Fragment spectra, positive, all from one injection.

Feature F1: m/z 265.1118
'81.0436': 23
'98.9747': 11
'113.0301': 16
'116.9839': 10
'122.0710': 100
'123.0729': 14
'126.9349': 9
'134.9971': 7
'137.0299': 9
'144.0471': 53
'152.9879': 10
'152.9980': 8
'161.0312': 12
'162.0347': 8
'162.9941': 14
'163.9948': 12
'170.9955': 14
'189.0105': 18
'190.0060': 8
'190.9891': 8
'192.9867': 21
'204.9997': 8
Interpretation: Ion formula C12H17N4OS+; adduct and structure open. Estimated probability 0.97. Retention time: 19 s.
Peak assignments: m/z 81.0436 C4H5N2+; m/z 122.0710 C6H8N3+; m/z 144.0471 C6H10NOS+

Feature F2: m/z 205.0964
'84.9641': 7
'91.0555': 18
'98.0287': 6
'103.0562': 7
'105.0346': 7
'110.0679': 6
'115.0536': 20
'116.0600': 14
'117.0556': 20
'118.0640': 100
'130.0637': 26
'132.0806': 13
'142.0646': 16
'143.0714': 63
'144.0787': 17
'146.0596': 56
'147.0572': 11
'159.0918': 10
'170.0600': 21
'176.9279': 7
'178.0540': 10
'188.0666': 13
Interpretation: Formula C11H12N2O2, ion [M+H]+. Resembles Tryptophan (NC(Cc1c[nH]c2ccccc12)C(=O)O) but not peak for peak; possibly an isomer. Retention time: 65 s.
Peak assignments: m/z 115.0536 C9H7+; m/z 118.0640 C8H8N+; m/z 130.0637 C9H8N+; m/z 132.0806 C9H10N+; m/z 142.0646 C10H8N+; m/z 143.0714 C10H9N+•; m/z 146.0596 C9H8NO+; m/z 159.0918 C10H11N2+; m/z 170.0600 C11H8NO+

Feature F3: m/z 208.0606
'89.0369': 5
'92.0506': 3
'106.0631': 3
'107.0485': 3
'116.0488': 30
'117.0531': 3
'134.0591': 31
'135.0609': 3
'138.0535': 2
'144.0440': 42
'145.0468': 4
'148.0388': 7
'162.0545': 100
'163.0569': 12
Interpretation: Ion formula C10H10NO4+; adduct and structure open. Estimated probability 1.00. Retention time: 102 s.
Peak assignments: m/z 116.0488 C8H6N+; m/z 134.0591 C8H8NO+; m/z 144.0440 C9H6NO+; m/z 148.0388 C8H6NO2+; m/z 162.0545 C9H8NO2+

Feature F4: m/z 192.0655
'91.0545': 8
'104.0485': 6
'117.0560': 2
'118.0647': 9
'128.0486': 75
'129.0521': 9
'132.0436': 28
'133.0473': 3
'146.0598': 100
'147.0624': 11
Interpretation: Neutral formula C10H9NO3 ([M+H]+); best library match (2-oxo-2,3-dihydro-1H-indol-3-yl)acetic acid, SMILES O=C(O)CC1C(=O)Nc2ccccc21. Could also be 2-oxo-1,2,3,4-tetrahydroquinoline-4-carboxylic acid (O=C1CC(C(=O)O)c2ccccc2N1). Retention time: 115 s.
Peak assignments: m/z 91.0545 C7H7+; m/z 104.0485 C7H6N+; m/z 118.0647 C8H8N+; m/z 128.0486 C9H6N+; m/z 132.0436 C8H6NO+; m/z 146.0598 C9H8NO+

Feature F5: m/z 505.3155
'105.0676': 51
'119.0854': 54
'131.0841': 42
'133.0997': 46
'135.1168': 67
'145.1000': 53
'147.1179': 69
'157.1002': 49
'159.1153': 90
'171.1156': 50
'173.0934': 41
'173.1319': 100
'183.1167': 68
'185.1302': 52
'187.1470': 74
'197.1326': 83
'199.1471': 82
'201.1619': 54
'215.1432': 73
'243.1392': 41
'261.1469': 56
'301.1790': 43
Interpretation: C29H45O7+; most likely C29H44O7 as [M+H]+. No structure assigned. Estimated probability 0.76. Retention time: 138 s.
Peak assignments: m/z 119.0854 C9H11+; m/z 131.0841 C10H11+; m/z 133.0997 C10H13+; m/z 135.1168 C10H15+; m/z 145.1000 C11H13+; m/z 157.1002 C12H13+; m/z 159.1153 C12H15+; m/z 171.1156 C13H15+; m/z 173.1319 C13H17+; m/z 183.1167 C14H15+; m/z 187.1470 C14H19+; m/z 197.1326 C15H17+; m/z 199.1471 C15H19+; m/z 201.1619 C15H21+; m/z 215.1432 C15H19O+; m/z 261.1469 C16H21O3+; m/z 301.1790 C19H25O3+

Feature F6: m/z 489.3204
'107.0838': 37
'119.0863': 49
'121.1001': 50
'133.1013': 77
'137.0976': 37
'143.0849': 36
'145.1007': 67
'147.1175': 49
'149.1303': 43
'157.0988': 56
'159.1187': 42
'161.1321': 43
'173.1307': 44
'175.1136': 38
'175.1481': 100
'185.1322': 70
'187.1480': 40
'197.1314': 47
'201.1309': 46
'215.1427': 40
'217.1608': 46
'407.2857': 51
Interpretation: Ion formula C29H45O6+; adduct and structure open. Estimated probability 0.95. Retention time: 144 s.
Peak assignments: m/z 121.1001 C9H13+; m/z 133.1013 C10H13+; m/z 143.0849 C11H11+; m/z 145.1007 C11H13+; m/z 161.1321 C12H17+; m/z 173.1307 C13H17+; m/z 175.1481 C13H19+; m/z 185.1322 C14H17+; m/z 187.1480 C14H19+; m/z 197.1314 C15H17+; m/z 215.1427 C15H19O+

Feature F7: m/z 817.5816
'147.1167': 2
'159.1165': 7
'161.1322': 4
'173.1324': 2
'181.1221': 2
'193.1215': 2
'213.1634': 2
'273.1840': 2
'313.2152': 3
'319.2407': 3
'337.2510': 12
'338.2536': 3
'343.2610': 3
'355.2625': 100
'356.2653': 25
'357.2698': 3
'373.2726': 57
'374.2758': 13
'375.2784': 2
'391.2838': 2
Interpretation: Ion formula C48H81O10+; adduct and structure open. Estimated probability 1.00. Retention time: 147 s.
Possible structures for C24H40O5 [2M+H]+ (probability): 30% cholic acid, CC(CCC(=O)O)C1CCC2C3C(O)CC4CC(O)CCC4(C)C3CC(O)C12C; 70% none of these
Peak assignments: m/z 159.1165 C12H15+; m/z 337.2510 C24H33O+; m/z 355.2625 C24H35O2+; m/z 373.2726 C24H37O3+

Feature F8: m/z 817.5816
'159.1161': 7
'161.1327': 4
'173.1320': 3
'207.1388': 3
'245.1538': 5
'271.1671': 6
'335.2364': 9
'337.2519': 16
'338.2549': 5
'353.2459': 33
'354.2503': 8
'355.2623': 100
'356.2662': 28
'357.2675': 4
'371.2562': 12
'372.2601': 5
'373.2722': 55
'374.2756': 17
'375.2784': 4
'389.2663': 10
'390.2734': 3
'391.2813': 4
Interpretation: Ion formula C48H81O10+; adduct and structure open. Estimated probability 1.00. Retention time: 148 s.
Possible structures for C24H40O5 [2M+H]+ (probability): 30% Muricholic acid, CC(CCC(=O)O)C1CCC2C3C(O)C(O)C4CC(O)CCC4(C)C3CCC12C; 7% CC(CCC(=O)O)C1CCC2C3C(O)CC4CC(O)CCC4(C)C3C(O)CC12C; 63% none of these
Peak assignments: m/z 159.1161 C12H15+; m/z 245.1538 C16H21O2+; m/z 271.1671 C18H23O2+; m/z 335.2364 C24H31O+; m/z 337.2519 C24H33O+; m/z 353.2459 C24H33O2+; m/z 355.2623 C24H35O2+; m/z 371.2562 C24H35O3+; m/z 373.2722 C24H37O3+; m/z 389.2663 C24H37O4+

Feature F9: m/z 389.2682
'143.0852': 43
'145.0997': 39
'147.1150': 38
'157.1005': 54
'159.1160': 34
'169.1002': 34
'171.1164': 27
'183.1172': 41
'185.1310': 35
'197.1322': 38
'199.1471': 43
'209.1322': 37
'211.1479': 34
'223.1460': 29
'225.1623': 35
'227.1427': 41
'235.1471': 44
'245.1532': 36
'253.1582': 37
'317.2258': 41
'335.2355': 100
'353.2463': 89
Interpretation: Ion formula C24H37O4+; adduct and structure open. Estimated probability 1.00. Retention time: 150 s.
Peak assignments: m/z 143.0852 C11H11+; m/z 145.0997 C11H13+; m/z 157.1005 C12H13+; m/z 159.1160 C12H15+; m/z 169.1002 C13H13+; m/z 171.1164 C13H15+; m/z 185.1310 C14H17+; m/z 197.1322 C15H17+; m/z 199.1471 C15H19+; m/z 209.1322 C16H17+; m/z 211.1479 C16H19+; m/z 225.1623 C17H21+; m/z 227.1427 C16H19O+; m/z 245.1532 C16H21O2+; m/z 317.2258 C24H29+; m/z 335.2355 C24H31O+; m/z 353.2463 C24H33O2+

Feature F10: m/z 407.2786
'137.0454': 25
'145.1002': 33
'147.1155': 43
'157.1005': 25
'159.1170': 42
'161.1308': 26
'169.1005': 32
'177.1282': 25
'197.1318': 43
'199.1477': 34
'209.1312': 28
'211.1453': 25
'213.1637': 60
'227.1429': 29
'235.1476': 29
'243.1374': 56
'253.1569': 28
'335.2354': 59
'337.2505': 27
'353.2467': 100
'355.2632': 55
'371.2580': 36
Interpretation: Ion formula C24H39O5+; adduct and structure open. Estimated probability 1.00. Retention time: 151 s.
Peak assignments: m/z 145.1002 C11H13+; m/z 147.1155 C11H15+; m/z 157.1005 C12H13+; m/z 159.1170 C12H15+; m/z 161.1308 C12H17+; m/z 169.1005 C13H13+; m/z 197.1318 C15H17+; m/z 199.1477 C15H19+; m/z 209.1312 C16H17+; m/z 213.1637 C16H21+; m/z 335.2354 C24H31O+; m/z 353.2467 C24H33O2+; m/z 371.2580 C24H35O3+

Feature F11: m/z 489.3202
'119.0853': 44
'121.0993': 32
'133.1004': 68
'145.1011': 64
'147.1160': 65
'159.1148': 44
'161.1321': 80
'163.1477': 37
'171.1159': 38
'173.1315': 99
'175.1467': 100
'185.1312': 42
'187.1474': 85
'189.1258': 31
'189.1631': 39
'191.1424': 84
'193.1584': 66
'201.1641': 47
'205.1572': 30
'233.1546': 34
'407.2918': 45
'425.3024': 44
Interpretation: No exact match. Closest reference: a known compound, CC1CCC2(C(=O)O)CCC3(C)C(=CCC4C5(C)C(O)C(O)C(O)C(C)(C)C5CCC43C)C2C1(C)O ([M+H]+ 505.3524), shifted by -16.0313 (-CH4). That gives C29H44O6 ([M+H]+). The scaffold is a hypothesis. Retention time: 152 s.
Peak assignments: m/z 119.0853 C9H11+; m/z 133.1004 C10H13+; m/z 145.1011 C11H13+; m/z 147.1160 C11H15+; m/z 161.1321 C12H17+; m/z 163.1477 C12H19+; m/z 171.1159 C13H15+; m/z 173.1315 C13H17+; m/z 175.1467 C13H19+; m/z 185.1312 C14H17+; m/z 187.1474 C14H19+; m/z 189.1258 C13H17O+; m/z 189.1631 C14H21+; m/z 191.1424 C13H19O+; m/z 205.1572 C14H21O+; m/z 407.2918 C28H39O2+; m/z 425.3024 C28H41O3+

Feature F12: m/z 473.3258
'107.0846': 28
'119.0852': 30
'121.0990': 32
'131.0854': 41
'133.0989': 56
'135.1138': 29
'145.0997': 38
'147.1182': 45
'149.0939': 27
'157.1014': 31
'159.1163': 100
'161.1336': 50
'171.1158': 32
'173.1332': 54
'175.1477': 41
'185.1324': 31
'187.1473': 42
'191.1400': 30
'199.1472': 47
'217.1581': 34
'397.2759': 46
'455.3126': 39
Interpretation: Ion formula C29H45O5+; adduct and structure open. Estimated probability 1.00. Retention time: 156 s.
Peak assignments: m/z 107.0846 C8H11+; m/z 119.0852 C9H11+; m/z 131.0854 C10H11+; m/z 145.0997 C11H13+; m/z 159.1163 C12H15+; m/z 171.1158 C13H15+; m/z 175.1477 C13H19+; m/z 185.1324 C14H17+; m/z 187.1473 C14H19+; m/z 199.1472 C15H19+; m/z 217.1581 C15H21O+; m/z 455.3126 C29H43O4+

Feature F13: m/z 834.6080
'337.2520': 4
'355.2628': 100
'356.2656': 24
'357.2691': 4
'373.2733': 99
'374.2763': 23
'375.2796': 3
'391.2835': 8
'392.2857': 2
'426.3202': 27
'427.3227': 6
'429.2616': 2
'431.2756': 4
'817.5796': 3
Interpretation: Ion formula C48H84NO10+; adduct and structure open. Estimated probability 0.97. Retention time: 158 s.
Peak assignments: m/z 337.2520 C24H33O+; m/z 355.2628 C24H35O2+; m/z 373.2733 C24H37O3+; m/z 391.2835 C24H39O4+; m/z 426.3202 C24H44NO5+; m/z 431.2756 C26H39O5+

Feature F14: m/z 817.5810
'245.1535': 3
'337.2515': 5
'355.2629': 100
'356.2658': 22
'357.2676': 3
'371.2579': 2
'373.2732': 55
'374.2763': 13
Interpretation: Ion formula C48H81O10+; adduct and structure open. Estimated probability 1.00. Retention time: 158 s.
Peak assignments: m/z 337.2515 C24H33O+; m/z 355.2629 C24H35O2+; m/z 373.2732 C24H37O3+

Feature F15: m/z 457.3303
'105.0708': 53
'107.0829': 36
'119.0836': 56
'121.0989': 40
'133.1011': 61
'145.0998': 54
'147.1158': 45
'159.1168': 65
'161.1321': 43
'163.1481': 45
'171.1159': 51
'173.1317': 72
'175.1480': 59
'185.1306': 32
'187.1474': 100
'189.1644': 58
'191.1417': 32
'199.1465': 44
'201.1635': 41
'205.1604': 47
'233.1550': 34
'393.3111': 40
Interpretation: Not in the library, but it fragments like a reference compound (C=C(C)C1CCC2(C(=O)O)CCC3(C)C(CCC4C5(C)CCC(=O)C(C)(C)C5C(O)CC43C)C12) offset by -14.0157 = -CH2. Ion C29H45O4+, neutral C29H44O4. The link is tentative. Retention time: 160 s.
Peak assignments: m/z 133.1011 C10H13+; m/z 145.0998 C11H13+; m/z 147.1158 C11H15+; m/z 159.1168 C12H15+; m/z 161.1321 C12H17+; m/z 163.1481 C12H19+; m/z 171.1159 C13H15+; m/z 173.1317 C13H17+; m/z 175.1480 C13H19+; m/z 185.1306 C14H17+; m/z 187.1474 C14H19+; m/z 191.1417 C13H19O+; m/z 199.1465 C15H19+; m/z 201.1635 C15H21+; m/z 393.3111 C28H41O+

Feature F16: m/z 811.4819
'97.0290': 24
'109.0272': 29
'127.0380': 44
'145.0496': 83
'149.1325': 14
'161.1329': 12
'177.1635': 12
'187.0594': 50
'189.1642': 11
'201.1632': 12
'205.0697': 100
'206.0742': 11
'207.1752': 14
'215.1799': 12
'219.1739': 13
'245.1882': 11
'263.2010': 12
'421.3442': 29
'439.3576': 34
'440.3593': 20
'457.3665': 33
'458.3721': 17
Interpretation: C43H71O14+; most likely C43H70O14 as [M+H]+. No structure assigned. Class: Prenol lipids. Estimated probability 0.93. Retention time: 164 s.
Peak assignments: m/z 109.0272 C6H5O2+; m/z 127.0380 C6H7O3+; m/z 145.0496 C6H9O4+; m/z 149.1325 C11H17+; m/z 177.1635 C13H21+; m/z 187.0594 C8H11O5+; m/z 201.1632 C15H21+; m/z 205.0697 C8H13O6+; m/z 219.1739 C15H23O+; m/z 245.1882 C17H25O+; m/z 421.3442 C30H45O+; m/z 457.3665 C30H49O3+; m/z 458.3721 C30H50O3+•

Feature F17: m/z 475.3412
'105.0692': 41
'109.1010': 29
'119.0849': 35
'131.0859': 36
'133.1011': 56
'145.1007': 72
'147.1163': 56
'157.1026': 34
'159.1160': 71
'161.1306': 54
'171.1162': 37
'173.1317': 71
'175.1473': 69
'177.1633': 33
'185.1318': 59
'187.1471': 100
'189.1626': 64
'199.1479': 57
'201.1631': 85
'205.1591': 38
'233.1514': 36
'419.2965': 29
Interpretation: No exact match. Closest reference: ilexgeninA, CC1CCC2(C(=O)O)CCC3(C)C(=CCC4C5(C)CCC(O)C(C)(C(=O)O)C5CCC43C)C2C1(C)O ([M+H]+ 503.3367), shifted by -27.9949 (-CO). Formula C29H46O5, [M+H]+. The link is tentative. Retention time: 165 s.
Peak assignments: m/z 105.0692 C8H9+; m/z 109.1010 C8H13+; m/z 119.0849 C9H11+; m/z 133.1011 C10H13+; m/z 145.1007 C11H13+; m/z 147.1163 C11H15+; m/z 159.1160 C12H15+; m/z 171.1162 C13H15+; m/z 173.1317 C13H17+; m/z 175.1473 C13H19+; m/z 177.1633 C13H21+; m/z 185.1318 C14H17+; m/z 187.1471 C14H19+; m/z 189.1626 C14H21+; m/z 199.1479 C15H19+; m/z 201.1631 C15H21+

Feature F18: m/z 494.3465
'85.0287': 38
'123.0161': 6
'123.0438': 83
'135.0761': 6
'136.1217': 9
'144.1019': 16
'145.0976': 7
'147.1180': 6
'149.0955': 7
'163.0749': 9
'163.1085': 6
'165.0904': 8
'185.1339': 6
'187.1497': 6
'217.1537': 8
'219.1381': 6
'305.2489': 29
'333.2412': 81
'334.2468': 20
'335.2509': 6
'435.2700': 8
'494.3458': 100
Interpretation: Level 3: CAR 21:4;O2 | C28H47NO6 | [M+H]+. Only the carbons, unsaturation and extra oxygens of the chain are known. Retention time: 168 s.
Peak assignments: m/z 85.0287 C4H5O2+; m/z 123.0438 C7H7O2+; m/z 144.1019 C7H14NO2+; m/z 149.0955 C10H13O+; m/z 163.0749 C10H11O2+; m/z 165.0904 C10H13O2+; m/z 219.1381 C14H19O2+; m/z 333.2412 C21H33O3+; m/z 435.2700 C25H39O6+; m/z 494.3458 C28H48NO6+ precursor

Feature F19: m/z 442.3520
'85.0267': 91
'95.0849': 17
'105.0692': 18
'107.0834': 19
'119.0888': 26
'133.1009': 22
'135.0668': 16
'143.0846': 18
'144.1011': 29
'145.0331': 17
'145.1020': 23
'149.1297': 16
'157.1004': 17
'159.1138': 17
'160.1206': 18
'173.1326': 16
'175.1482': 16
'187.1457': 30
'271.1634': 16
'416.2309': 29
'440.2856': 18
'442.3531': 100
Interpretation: Fragments are those of a acylcarnitine. Mass fits CAR 18:1;O, C25H47NO5, as [M+H]+. The places of the oxygens and of any double bond are not determined. Retention time: 171 s.
Peak assignments: m/z 95.0849 C7H11+; m/z 105.0692 C8H9+; m/z 133.1009 C10H13+; m/z 135.0668 C8H9NO+•; m/z 143.0846 C11H11+; m/z 144.1011 C7H14NO2+; m/z 157.1004 C12H13+; m/z 173.1326 C13H17+; m/z 175.1482 C13H19+; m/z 442.3531 C25H48NO5+ precursor

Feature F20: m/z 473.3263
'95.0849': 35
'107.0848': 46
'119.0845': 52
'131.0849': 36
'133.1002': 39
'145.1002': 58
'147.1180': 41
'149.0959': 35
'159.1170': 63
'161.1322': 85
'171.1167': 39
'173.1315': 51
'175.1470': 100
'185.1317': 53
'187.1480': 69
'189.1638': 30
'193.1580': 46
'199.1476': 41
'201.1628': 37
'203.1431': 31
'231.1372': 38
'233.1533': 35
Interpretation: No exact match. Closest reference: Machaerogenin, CC1(CO)CC2C3=CCC4C5(C)CCC(O)C(C)(C)C5CCC4(C)C3(C)CCC23CC1OC3=O ([M+H]+ 471.3469), shifted by +1.9793 (+O -CH2). So [M+H]+ of C29H44O5. The link is tentative. Retention time: 176 s.
Peak assignments: m/z 95.0849 C7H11+; m/z 107.0848 C8H11+; m/z 119.0845 C9H11+; m/z 131.0849 C10H11+; m/z 133.1002 C10H13+; m/z 145.1002 C11H13+; m/z 149.0959 C10H13O+; m/z 161.1322 C12H17+; m/z 171.1167 C13H15+; m/z 173.1315 C13H17+; m/z 175.1470 C13H19+; m/z 185.1317 C14H17+; m/z 187.1480 C14H19+; m/z 189.1638 C14H21+; m/z 193.1580 C13H21O+; m/z 199.1476 C15H19+; m/z 201.1628 C15H21+; m/z 203.1431 C14H19O+

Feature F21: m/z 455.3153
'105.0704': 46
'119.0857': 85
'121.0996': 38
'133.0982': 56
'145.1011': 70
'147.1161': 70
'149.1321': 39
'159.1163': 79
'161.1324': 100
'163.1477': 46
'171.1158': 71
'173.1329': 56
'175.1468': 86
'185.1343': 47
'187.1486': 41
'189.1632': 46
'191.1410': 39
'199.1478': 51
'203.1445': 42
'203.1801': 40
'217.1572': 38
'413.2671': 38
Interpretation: Ion formula C29H43O4+; adduct and structure open. Estimated probability 0.99. Retention time: 177 s.
Peak assignments: m/z 119.0857 C9H11+; m/z 121.0996 C9H13+; m/z 145.1011 C11H13+; m/z 147.1161 C11H15+; m/z 149.1321 C11H17+; m/z 159.1163 C12H15+; m/z 161.1324 C12H17+; m/z 163.1477 C12H19+; m/z 171.1158 C13H15+; m/z 175.1468 C13H19+; m/z 189.1632 C14H21+; m/z 191.1410 C13H19O+; m/z 199.1478 C15H19+; m/z 217.1572 C15H21O+; m/z 413.2671 C26H37O4+

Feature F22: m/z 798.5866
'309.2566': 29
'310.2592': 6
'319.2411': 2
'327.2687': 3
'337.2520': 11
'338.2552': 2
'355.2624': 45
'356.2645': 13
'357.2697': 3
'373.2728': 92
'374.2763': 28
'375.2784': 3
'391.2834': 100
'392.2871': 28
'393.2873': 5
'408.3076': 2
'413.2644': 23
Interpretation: Ion formula C48H80NO8+; adduct and structure open. Another ion of the same compound would help confirm this. Estimated probability 0.98. Retention time: 178 s.
Peak assignments: m/z 309.2566 C23H33+; m/z 337.2520 C24H33O+; m/z 355.2624 C24H35O2+; m/z 373.2728 C24H37O3+; m/z 391.2834 C24H39O4+; m/z 413.2644 C26H37O4+

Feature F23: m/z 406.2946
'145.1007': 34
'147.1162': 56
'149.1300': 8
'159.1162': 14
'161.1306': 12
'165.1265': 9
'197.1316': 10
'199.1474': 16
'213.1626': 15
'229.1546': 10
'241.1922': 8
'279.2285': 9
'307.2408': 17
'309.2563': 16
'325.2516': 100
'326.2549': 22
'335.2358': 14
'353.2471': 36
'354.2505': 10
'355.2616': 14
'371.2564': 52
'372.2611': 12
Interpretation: C24H40NO4+; most likely C24H36O4 as [M+NH4]+. No structure assigned. Estimated probability 0.95. Retention time: 182 s.
Possible structures for C24H36O4 [M+NH4]+ (probability): 45% 3,12-Diketocholanic acid, CC(CCC(=O)O)C1CCC2C3CCC4CC(=O)CCC4(C)C3CC(=O)C12C; 7% 3,7-Diketocholanic acid, CC(CCC(=O)O)C1CCC2C3C(=O)CC4CC(=O)CCC4(C)C3CCC12C; 48% none of these
Peak assignments: m/z 145.1007 C11H13+; m/z 147.1162 C11H15+; m/z 159.1162 C12H15+; m/z 165.1265 C11H17O+; m/z 197.1316 C15H17+; m/z 199.1474 C15H19+; m/z 213.1626 C16H21+; m/z 307.2408 C23H31+; m/z 309.2563 C23H33+; m/z 325.2516 C23H33O+; m/z 335.2358 C24H31O+; m/z 353.2471 C24H33O2+; m/z 371.2564 C24H35O3+

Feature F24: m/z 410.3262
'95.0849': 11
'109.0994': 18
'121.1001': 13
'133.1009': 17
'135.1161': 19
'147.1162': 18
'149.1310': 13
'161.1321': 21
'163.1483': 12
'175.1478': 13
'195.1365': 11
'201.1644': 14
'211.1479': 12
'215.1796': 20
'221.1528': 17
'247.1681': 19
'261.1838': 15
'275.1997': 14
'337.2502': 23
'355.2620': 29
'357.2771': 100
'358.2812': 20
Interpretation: Ion formula C24H44NO4+; adduct and structure open. Estimated probability 1.00. Retention time: 194 s.
Possible structures for C24H40O4 [M+NH4]+ (probability): 9% Hyodeoxycholic acid, CC(CCC(=O)O)C1CCC2C3CC(O)C4CC(O)CCC4(C)C3CCC12C; 7% Deoxycholic acid, CC(CCC(=O)O)C1CCC2C3CCC4CC(O)CCC4(C)C3CC(O)C12C; 84% none of these
Peak assignments: m/z 95.0849 C7H11+; m/z 121.1001 C9H13+; m/z 133.1009 C10H13+; m/z 135.1161 C10H15+; m/z 147.1162 C11H15+; m/z 149.1310 C11H17+; m/z 161.1321 C12H17+; m/z 175.1478 C13H19+; m/z 195.1365 C12H19O2+; m/z 211.1479 C16H19+; m/z 215.1796 C16H23+; m/z 221.1528 C14H21O2+; m/z 357.2771 C24H37O2+

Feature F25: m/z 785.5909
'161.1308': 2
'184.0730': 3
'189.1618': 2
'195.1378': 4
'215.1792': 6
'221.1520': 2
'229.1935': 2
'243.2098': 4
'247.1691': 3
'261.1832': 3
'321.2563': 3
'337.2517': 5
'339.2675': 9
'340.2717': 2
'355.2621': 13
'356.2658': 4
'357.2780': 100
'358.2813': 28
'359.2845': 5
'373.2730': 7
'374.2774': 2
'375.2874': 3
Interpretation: Ion formula C48H81O8+; adduct and structure open. Estimated probability 1.00. Retention time: 195 s.
Possible structures for C24H40O4 [2M+H]+ (probability): 30% Deoxycholic acid, CC(CCC(=O)O)C1CCC2C3CCC4CC(O)CCC4(C)C3CC(O)C12C; 13% ChenoDeoxyCholic acid, CC(CCC(=O)O)C1CCC2C3C(O)CC4CC(O)CCC4(C)C3CCC12C; 5% Hyodeoxycholic acid, CC(CCC(=O)O)C1CCC2C3CC(O)C4CC(O)CCC4(C)C3CCC12C; 4% CC(CCC(=O)O)C1CCC2C3CCC4CC(O)CCC4(C)C3C(O)CC12C; 3% 1beta,3alpha-Dihydroxy-5beta-cholan-24-oic Acid, CC(CCC(=O)O)C1CCC2C3CCC4CC(O)CC(O)C4(C)C3CCC12C; 45% none of these
Peak assignments: m/z 195.1378 C12H19O2+; m/z 215.1792 C16H23+; m/z 337.2517 C24H33O+; m/z 339.2675 C24H35O+; m/z 355.2621 C24H35O2+; m/z 357.2780 C24H37O2+; m/z 373.2730 C24H37O3+

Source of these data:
Sample origin: Mus musculus
MS platform: impact
Study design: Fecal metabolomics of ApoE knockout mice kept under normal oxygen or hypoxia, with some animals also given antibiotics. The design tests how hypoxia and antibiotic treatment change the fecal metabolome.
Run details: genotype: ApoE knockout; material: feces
Data set: ApoE-Knockout Mice Hypoxia Antibiotics
Tags: Fecal, Mouse, Hypoxia
Repository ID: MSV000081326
